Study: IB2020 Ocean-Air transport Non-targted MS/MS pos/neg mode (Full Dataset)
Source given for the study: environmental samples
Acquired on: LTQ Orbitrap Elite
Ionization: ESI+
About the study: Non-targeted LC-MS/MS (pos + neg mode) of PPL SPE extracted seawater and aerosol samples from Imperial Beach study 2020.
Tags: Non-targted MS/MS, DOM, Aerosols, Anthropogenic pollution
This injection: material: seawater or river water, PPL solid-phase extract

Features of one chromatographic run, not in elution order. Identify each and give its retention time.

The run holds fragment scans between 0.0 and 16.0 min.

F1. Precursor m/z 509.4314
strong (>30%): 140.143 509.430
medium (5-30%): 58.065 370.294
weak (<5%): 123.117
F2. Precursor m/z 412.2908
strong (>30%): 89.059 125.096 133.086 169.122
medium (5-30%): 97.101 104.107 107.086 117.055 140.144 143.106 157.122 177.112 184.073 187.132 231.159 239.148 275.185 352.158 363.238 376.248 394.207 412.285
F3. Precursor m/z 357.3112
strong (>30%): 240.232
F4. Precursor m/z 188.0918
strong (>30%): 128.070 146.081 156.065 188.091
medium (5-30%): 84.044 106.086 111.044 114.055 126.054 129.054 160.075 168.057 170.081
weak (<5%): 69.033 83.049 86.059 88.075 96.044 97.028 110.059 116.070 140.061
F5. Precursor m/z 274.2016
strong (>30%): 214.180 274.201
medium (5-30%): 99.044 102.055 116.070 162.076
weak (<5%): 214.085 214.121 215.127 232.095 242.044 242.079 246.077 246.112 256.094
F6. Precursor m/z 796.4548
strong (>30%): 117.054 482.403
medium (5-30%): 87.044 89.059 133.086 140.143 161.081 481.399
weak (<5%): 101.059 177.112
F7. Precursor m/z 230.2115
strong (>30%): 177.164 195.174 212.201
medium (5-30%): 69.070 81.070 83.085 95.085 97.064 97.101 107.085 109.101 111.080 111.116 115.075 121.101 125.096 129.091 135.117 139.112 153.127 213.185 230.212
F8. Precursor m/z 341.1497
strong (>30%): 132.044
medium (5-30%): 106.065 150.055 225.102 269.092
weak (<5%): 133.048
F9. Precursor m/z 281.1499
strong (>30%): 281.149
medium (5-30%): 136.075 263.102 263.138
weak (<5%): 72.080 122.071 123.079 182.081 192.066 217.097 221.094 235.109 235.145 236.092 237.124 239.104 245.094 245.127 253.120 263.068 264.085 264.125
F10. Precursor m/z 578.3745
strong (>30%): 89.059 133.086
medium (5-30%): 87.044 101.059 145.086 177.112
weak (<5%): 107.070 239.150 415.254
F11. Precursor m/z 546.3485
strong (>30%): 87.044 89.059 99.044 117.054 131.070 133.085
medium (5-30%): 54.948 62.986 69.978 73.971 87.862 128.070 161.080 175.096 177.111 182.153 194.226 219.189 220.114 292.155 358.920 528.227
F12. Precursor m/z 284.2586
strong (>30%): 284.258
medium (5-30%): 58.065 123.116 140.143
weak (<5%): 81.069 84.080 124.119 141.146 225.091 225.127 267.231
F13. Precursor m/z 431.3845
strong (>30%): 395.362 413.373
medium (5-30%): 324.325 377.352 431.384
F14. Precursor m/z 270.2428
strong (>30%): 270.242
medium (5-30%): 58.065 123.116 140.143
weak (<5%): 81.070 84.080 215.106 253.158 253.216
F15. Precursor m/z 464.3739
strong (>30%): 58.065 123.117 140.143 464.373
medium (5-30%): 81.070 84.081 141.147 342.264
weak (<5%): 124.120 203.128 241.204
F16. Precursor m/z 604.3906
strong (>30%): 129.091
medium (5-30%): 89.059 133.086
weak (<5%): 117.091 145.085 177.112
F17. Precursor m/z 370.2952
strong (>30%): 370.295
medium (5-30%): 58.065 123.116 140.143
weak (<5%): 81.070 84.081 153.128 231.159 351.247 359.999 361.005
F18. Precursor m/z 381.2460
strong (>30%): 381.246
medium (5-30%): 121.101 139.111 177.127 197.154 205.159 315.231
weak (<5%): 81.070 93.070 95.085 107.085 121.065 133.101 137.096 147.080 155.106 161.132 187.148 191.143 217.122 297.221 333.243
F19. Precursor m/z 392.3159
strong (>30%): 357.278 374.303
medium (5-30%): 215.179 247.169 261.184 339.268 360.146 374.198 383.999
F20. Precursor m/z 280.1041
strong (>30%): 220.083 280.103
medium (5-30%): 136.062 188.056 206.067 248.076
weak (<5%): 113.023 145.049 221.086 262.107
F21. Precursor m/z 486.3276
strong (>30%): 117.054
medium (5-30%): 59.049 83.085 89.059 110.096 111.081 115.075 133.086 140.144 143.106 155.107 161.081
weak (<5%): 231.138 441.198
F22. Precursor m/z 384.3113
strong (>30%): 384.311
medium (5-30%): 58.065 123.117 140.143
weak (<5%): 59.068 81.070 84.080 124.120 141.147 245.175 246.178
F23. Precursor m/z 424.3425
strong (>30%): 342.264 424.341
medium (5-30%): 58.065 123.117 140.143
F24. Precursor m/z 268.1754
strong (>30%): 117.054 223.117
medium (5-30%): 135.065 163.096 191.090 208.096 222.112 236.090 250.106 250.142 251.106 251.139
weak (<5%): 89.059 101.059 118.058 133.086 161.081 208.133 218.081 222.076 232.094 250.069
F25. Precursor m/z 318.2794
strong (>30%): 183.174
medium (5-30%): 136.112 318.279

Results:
F1 (509.4314): C30H57N2O4+; most likely C30H56N2O4 as [M+H]+. No structure assigned. Class: Fatty Acyls. RT = 6.3 min.
Candidates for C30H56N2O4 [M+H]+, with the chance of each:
- bis(2,2,6,6-tetramethylpiperidin-4-yl) dodecanedioate, CC1(C)CC(OC(=O)CCCCCCCCCCC(=O)OC2CC(C)(C)NC(C)(C)C2)CC(C)(C)N1: 0.48
- bis(2,2,6,6-tetramethylpiperidin-4-yl) 2-ethyldecanedioate, CCC(CCCCCCCC(=O)OC1CC(C)(C)NC(C)(C)C1)C(=O)OC1CC(C)(C)NC(C)(C)C1: 0.19
- bis(2,2,6,6-tetramethylpiperidin-4-yl) 3-ethyldecanedioate, CCC(CCCCCCC(=O)OC1CC(C)(C)NC(C)(C)C1)CC(=O)OC1CC(C)(C)NC(C)(C)C1: 0.05
- not listed: 0.28
Peak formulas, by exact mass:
- 58.065 C3H8N+
- 123.117 C9H15+
- 140.143 C9H18N+
- 370.294 C21H40NO4+ (C9H17N lost)
- 509.430 C30H57N2O4+ precursor
F2 (412.2908): C19H42NO8+; most likely C19H38O8 as [M+NH4]+. No structure assigned. Class: Fatty Acyls. RT = 6.7 min.
Peak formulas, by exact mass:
- 89.059 C4H9O2+
- 97.101 C7H13+
- 107.086 C8H11+
- 117.055 C5H9O3+
- 125.096 C8H13O+
- 133.086 C6H13O3+
- 143.106 C8H15O2+
- 157.122 C9H17O2+
- 169.122 C10H17O2+
- 177.112 C8H17O4+
- 184.073 C9H12O4+•
- 187.132 C10H19O3+
- 239.148 C10H23O6+ (C9H19NO2 lost)
- 412.285 C19H42NO8+ precursor
F3 (357.3112): Ion formula C20H41N2O3+; adduct and structure open. Class: Carboxylic acids and derivatives. RT = 7.8 min.
Peak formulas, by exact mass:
- 240.232 C15H30NO+ (C5H11NO2 lost)
F4 (188.0918): Ion formula C8H14NO4+; adduct and structure open. Class: Organooxygen compounds. RT = 1.3 min.
Peak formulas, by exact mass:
- 69.033 C4H5O+ (C4H9NO3 lost)
- 83.049 C5H7O+ (C3H7NO3 lost)
- 84.044 C4H6NO+ (C4H8O3 lost)
- 88.075 C4H10NO+ (C4H4O3 lost)
- 96.044 C5H6NO+ (C3H8O3 lost)
- 97.028 C5H5O2+ (C3H9NO2 lost)
- 106.086 C4H12NO2+ (C4H2O2 lost)
- 110.059 C6H8NO+ (C2H6O3 lost)
- 111.044 C6H7O2+ (C2H7NO2 lost)
- 114.055 C5H8NO2+ (C3H6O2 lost)
- 116.070 C5H10NO2+ (C3H4O2 lost)
- 126.054 C6H8NO2+ (C2H6O2 lost)
- 128.070 C6H10NO2+ (C2H4O2 lost)
- 129.054 C6H9O3+ (C2H5NO lost)
- 146.081 C6H12NO3+ (C2H2O lost)
- 156.065 C7H10NO3+ (CH4O lost)
- 170.081 C8H12NO3+ (H2O lost)
- 188.091 C8H14NO4+ precursor
F5 (274.2016): C14H28NO4+; most likely C14H27NO4 as [M+H]+. No structure assigned. Class: Carboxylic acids and derivatives. RT = 4.5 min.
Candidates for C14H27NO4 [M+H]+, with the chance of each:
- 3-[2-carboxyethyl(octyl)amino]propanoic acid, CCCCCCCCN(CCC(=O)O)CCC(=O)O: 0.36
- 3-[2-carboxyethyl(2-ethylhexyl)amino]propanoic acid, CCCCC(CC)CN(CCC(=O)O)CCC(=O)O: 0.18
- not listed: 0.46
Peak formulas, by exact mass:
- 99.044 C5H7O2+ (C9H21NO2 lost)
- 102.055 C4H8NO2+ (C10H20O2 lost)
- 116.070 C5H10NO2+ (C9H18O2 lost)
- 162.076 C6H12NO4+ (C8H16 lost)
- 214.180 C12H24NO2+ (C2H4O2 lost)
- 274.201 C14H28NO4+ precursor
F6 (796.4548): C34H70NO19+; most likely C34H66O19 as [M+NH4]+. No structure assigned. Class: Carboxylic acids and derivatives. RT = 5.8 min.
Candidates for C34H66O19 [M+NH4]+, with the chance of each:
- COC(=O)COCCOCCOCCOCCOCCOCCOCCOCCOCCOCCOCCOCCOCCOCCOCC(=O)OC: 0.49
- O=C(O)CCOCCOCCOCCOCCOCCOCCOCCOCCOCCOCCOCCOCCOCCOCCOCCC(=O)O: 0.13
- not listed: 0.38
Peak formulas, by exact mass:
- 87.044 C4H7O2+
- 89.059 C4H9O2+
- 117.054 C5H9O3+
- 133.086 C6H13O3+
- 161.081 C7H13O4+
F7 (230.2115): Ion formula C13H28NO2+; adduct and structure open. Class: Fatty Acyls. RT = 6.6 min.
Peak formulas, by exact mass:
- 69.070 C5H9+ (C8H19NO2 lost)
- 81.070 C6H9+ (C7H19NO2 lost)
- 83.085 C6H11+ (C7H17NO2 lost)
- 95.085 C7H11+ (C6H17NO2 lost)
- 97.064 C6H9O+ (C7H19NO lost)
- 97.101 C7H13+ (C6H15NO2 lost)
- 107.085 C8H11+ (C5H17NO2 lost)
- 109.101 C8H13+ (C5H15NO2 lost)
- 111.080 C7H11O+ (C6H17NO lost)
- 111.116 C8H15+ (C5H13NO2 lost)
- 115.075 C6H11O2+ (C7H17N lost)
- 121.101 C9H13+ (C4H15NO2 lost)
- 125.096 C8H13O+ (C5H15NO lost)
- 129.091 C7H13O2+ (C6H15N lost)
- 135.117 C10H15+ (C3H13NO2 lost)
- 153.127 C10H17O+ (C3H11NO lost)
- 177.164 C13H21+ (2 H2O + NH3 lost)
- 195.174 C13H23O+ (H2O + NH3 lost)
- 212.201 C13H26NO+ (H2O lost)
- 213.185 C13H25O2+ (NH3 lost)
- 230.212 C13H28NO2+ precursor
F8 (341.1497): Ion formula C19H21N2O4+; adduct and structure open. RT = 7.0 min.
Peak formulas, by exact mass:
- 106.065 C7H8N+
- 132.044 C8H6NO+
- 150.055 C8H8NO2+ (C11H13NO2 lost)
- 225.102 C14H13N2O+ (C5H8O3 lost)
- 269.092 C15H13N2O3+ (C4H8O lost)
F9 (281.1499): Ion formula C14H21N2O4+; adduct and structure open. RT = 1.6 min.
Peak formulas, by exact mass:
- 72.080 C4H10N+
- 136.075 C8H10NO+ (C6H11NO3 lost)
- 182.081 C9H12NO3+ (C5H9NO lost)
- 192.066 C10H10NO3+ (C4H11NO lost)
- 217.097 C12H13N2O2+ (C2H8O2 lost)
- 245.127 C14H17N2O2+ (2 H2O lost)
- 263.138 C14H19N2O3+ (H2O lost)
- 281.149 C14H21N2O4+ precursor
F10 (578.3745): C25H56NO13+; most likely C25H52O13 as [M+NH4]+. No structure assigned. RT = 3.6 min.
Candidates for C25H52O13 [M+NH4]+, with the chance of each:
- COCCOCCOCCOCCOCCOCCOCCOCCOCCOCCOCCOCCO: 0.19
- CC(O)COCCOCCOCCOCCOCCOCCOCCOCCOCCOCCOCCO: 0.11
- not listed: 0.70
Peak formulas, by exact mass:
- 87.044 C4H7O2+
- 89.059 C4H9O2+
- 101.059 C5H9O2+
- 133.086 C6H13O3+
- 145.086 C7H13O3+
- 177.112 C8H17O4+
F11 (546.3485): C24H52NO12+; most likely C24H48O12 as [M+NH4]+. No structure assigned. RT = 4.6 min.
Candidates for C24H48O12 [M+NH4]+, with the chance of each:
- CCOCCOCCOCCOCCOCCOCCOCCOCCOCCOCCC(=O)OC: 0.15
- CC(C)OC(=O)CCOCCOCCOCCOCCOCCOCCOCCOCCOCCO (in silico): 0.03
- not listed: 0.82
Peak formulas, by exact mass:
- 87.044 C4H7O2+
- 89.059 C4H9O2+
- 99.044 C5H7O2+
- 117.054 C5H9O3+
- 131.070 C6H11O3+
- 133.085 C6H13O3+
- 161.080 C7H13O4+
- 175.096 C8H15O4+
- 177.111 C8H17O4+
- 182.153 C11H20NO+
F12 (284.2586): C17H34NO2+; most likely C17H33NO2 as [M+H]+. No structure assigned. RT = 6.6 min.
Candidates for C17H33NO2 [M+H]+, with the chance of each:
- (2,2,6,6-tetramethylpiperidin-4-yl) octanoate, CCCCCCCC(=O)OC1CC(C)(C)NC(C)(C)C1: 0.32
- (2,2,6,6-tetramethylpiperidin-4-yl) 2-propylpentanoate, CCCC(CCC)C(=O)OC1CC(C)(C)NC(C)(C)C1: 0.03
- not listed: 0.65
Peak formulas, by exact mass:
- 58.065 C3H8N+
- 81.069 C6H9+
- 84.080 C5H10N+
- 123.116 C9H15+ (C8H19NO2 lost)
- 140.143 C9H18N+ (C8H16O2 lost)
- 267.231 C17H31O2+ (NH3 lost)
- 284.258 C17H34NO2+ precursor
F13 (431.3845): C24H51N2O4+; most likely C24H50N2O4 as [M+H]+. No structure assigned. RT = 5.9 min.
Peak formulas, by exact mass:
- 324.325 C21H42NO+ (C3H9NO3 lost)
- 377.352 C24H45N2O+ (3 H2O lost)
- 395.362 C24H47N2O2+ (2 H2O lost)
- 413.373 C24H49N2O3+ (H2O lost)
- 431.384 C24H51N2O4+ precursor
F14 (270.2428): C16H32NO2+; most likely C16H31NO2 as [M+H]+. No structure assigned. RT = 6.3 min.
Candidates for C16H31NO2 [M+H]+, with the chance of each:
- heptanoic acid (2,2,6,6-tetramethyl-4-piperidinyl) ester, CCCCCCC(=O)OC1CC(C)(C)NC(C)(C)C1: 0.48
- not listed: 0.52
Peak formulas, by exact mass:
- 58.065 C3H8N+
- 81.070 C6H9+ (C10H23NO2 lost)
- 84.080 C5H10N+ (C11H22O2 lost)
- 123.116 C9H15+ (C7H17NO2 lost)
- 140.143 C9H18N+ (C7H14O2 lost)
- 253.216 C16H29O2+ (NH3 lost)
- 270.242 C16H32NO2+ precursor
F15 (464.3739): Ion formula C28H50NO4+; adduct and structure open. RT = 5.4 min.
Peak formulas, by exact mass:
- 58.065 C3H8N+
- 81.070 C6H9+
- 84.081 C5H10N+
- 123.117 C9H15+
- 140.143 C9H18N+
- 342.264 C19H36NO4+ (C9H14 lost)
- 464.373 C28H50NO4+ precursor
F16 (604.3906): C27H58NO13+; most likely C27H54O13 as [M+NH4]+. No structure assigned. RT = 6.4 min.
Candidates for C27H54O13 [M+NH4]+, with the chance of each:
- CCC(C)C(=O)OCCOCCOCCOCCOCCOCCOCCOCCOCCOCCOCCO: 0.23
- CC(C)CC(=O)OCCOCCOCCOCCOCCOCCOCCOCCOCCOCCOCCO (in silico): 0.06
- CCCCC(=O)OCCOCCOCCOCCOCCOCCOCCOCCOCCOCCOCCO (in silico): 0.05
- not listed: 0.66
Peak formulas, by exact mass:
- 89.059 C4H9O2+
- 129.091 C7H13O2+
- 133.086 C6H13O3+
- 177.112 C8H17O4+
F17 (370.2952): Ion formula C21H40NO4+; adduct and structure open. Class: Fatty Acyls. RT = 7.2 min.
Peak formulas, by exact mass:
- 58.065 C3H8N+
- 81.070 C6H9+
- 84.081 C5H10N+
- 123.116 C9H15+
- 140.143 C9H18N+
- 153.128 C10H17O+
- 231.159 C12H23O4+ (C9H17N lost)
- 370.295 C21H40NO4+ precursor
F18 (381.2460): Level 4: C22H37O3S+. RT = 7.0 min.
Peak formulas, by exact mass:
- 81.070 C6H9+
- 93.070 C7H9+
- 95.085 C7H11+
- 107.085 C8H11+
- 121.065 C8H9O+
- 121.101 C9H13+
- 133.101 C10H13+
- 137.096 C9H13O+
- 139.111 C9H15O+
- 147.080 C10H11O+
- 155.106 C9H15O2+
- 161.132 C12H17+
- 177.127 C12H17O+
- 187.148 C14H19+ (C8H18O3S lost)
- 191.143 C13H19O+ (C9H18O2S lost)
- 197.154 C12H21O2+ (C10H16OS lost)
- 205.159 C14H21O+ (C8H16O2S lost)
- 217.122 C14H17O2+ (C8H20OS lost)
- 297.221 C21H29O+ (CH8O2S lost)
- 315.231 C21H31O2+ (CH6OS lost)
- 381.246 C22H37O3S+ precursor
F19 (392.3159): C24H42NO3+; most likely C24H41NO3 as [M+H]+. No structure assigned. Class: Steroids and steroid derivatives. RT = 6.8 min.
Candidates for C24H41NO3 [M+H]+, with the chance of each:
- CC(CCC(=O)O)C1CCC2C3CCC4CC(N)CCC4(C)C3CC(O)C12C: 0.18
- CC(CCC(=O)O)C1CCC2C3C(O)CC4CC(N)CCC4(C)C3CCC12C: 0.11
- CC(CCC(=O)O)C1C(N)CC2C3CCC4CCCCC4(C)C3CC(O)C21C: 0.04
- CC(CCC(=O)O)C1CCC2C3CCC4CC(O)CCC4(C)C3CC(N)C12C: 0.03
- not listed: 0.64
Peak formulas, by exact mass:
- 215.179 C16H23+ (C8H19NO3 lost)
- 247.169 C16H23O2+ (C8H19NO lost)
- 261.184 C17H25O2+ (C7H17NO lost)
- 339.268 C24H35O+ (2 H2O + NH3 lost)
- 357.278 C24H37O2+ (H2O + NH3 lost)
- 374.303 C24H40NO2+ (H2O lost)
F20 (280.1041): C11H14N5O4+; most likely C11H13N5O4 as [M+H]+. No structure assigned. RT = 2.9 min.
Candidates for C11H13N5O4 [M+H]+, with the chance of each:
- COC(=O)CC(Nc1ncnc2nc[nH]c12)C(=O)OC (in silico): 0.17
- not listed: 0.83
Peak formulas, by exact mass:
- 113.023 C5H5O3+ (C6H9N5O lost)
- 136.062 C5H6N5+ (C6H8O4 lost)
- 188.056 C8H6N5O+ (C3H8O3 lost)
- 206.067 C8H8N5O2+ (C3H6O2 lost)
- 220.083 C9H10N5O2+ (C2H4O2 lost)
- 280.103 C11H14N5O4+ precursor
F21 (486.3276): C22H48NO10+; most likely C22H44O10 as [M+NH4]+. No structure assigned. RT = 6.2 min.
Peak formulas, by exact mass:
- 59.049 C3H7O+
- 83.085 C6H11+
- 89.059 C4H9O2+
- 111.081 C7H11O+
- 115.075 C6H11O2+
- 117.054 C5H9O3+
- 133.086 C6H13O3+
- 143.106 C8H15O2+
- 155.107 C9H15O2+
- 161.081 C7H13O4+
- 231.138 C15H19O2+
F22 (384.3113): Ion formula C22H42NO4+; adduct and structure open. Class: Fatty Acyls. RT = 7.7 min.
Peak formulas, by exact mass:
- 58.065 C3H8N+
- 81.070 C6H9+
- 84.080 C5H10N+
- 123.117 C9H15+
- 140.143 C9H18N+
- 245.175 C13H25O4+ (C9H17N lost)
- 384.311 C22H42NO4+ precursor
F23 (424.3425): Ion formula C25H46NO4+; adduct and structure open. Class: Fatty Acyls. RT = 5.4 min.
Peak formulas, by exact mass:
- 58.065 C3H8N+
- 123.117 C9H15+
- 140.143 C9H18N+
- 342.264 C19H36NO4+ (C6H10 lost)
- 424.341 C25H46NO4+ precursor
F24 (268.1754): C11H26NO6+; most likely C11H22O6 as [M+NH4]+. No structure assigned. RT = 2.5 min.
Candidates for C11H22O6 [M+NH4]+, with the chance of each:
- methyl 2-[2-[2-(2-ethoxyethoxy)ethoxy]ethoxy]acetate, CCOCCOCCOCCOCC(=O)OC: 0.11
- not listed: 0.89
Peak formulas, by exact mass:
- 89.059 C4H9O2+ (C7H17NO4 lost)
- 117.054 C5H9O3+ (C6H17NO3 lost)
- 135.065 C5H11O4+ (C6H15NO2 lost)
- 163.096 C7H15O4+ (C4H11NO2 lost)
- 191.090 C8H15O5+ (C3H11NO lost)
- 223.117 C9H19O6+ (C2H7N lost)
F25 (318.2794): Ion formula C21H36NO+; adduct and structure open. RT = 8.0 min.
Peak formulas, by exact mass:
- 136.112 C9H14N+ (C12H22O lost)
- 183.174 C12H23O+ (C9H13N lost)
- 318.279 C21H36NO+ precursor
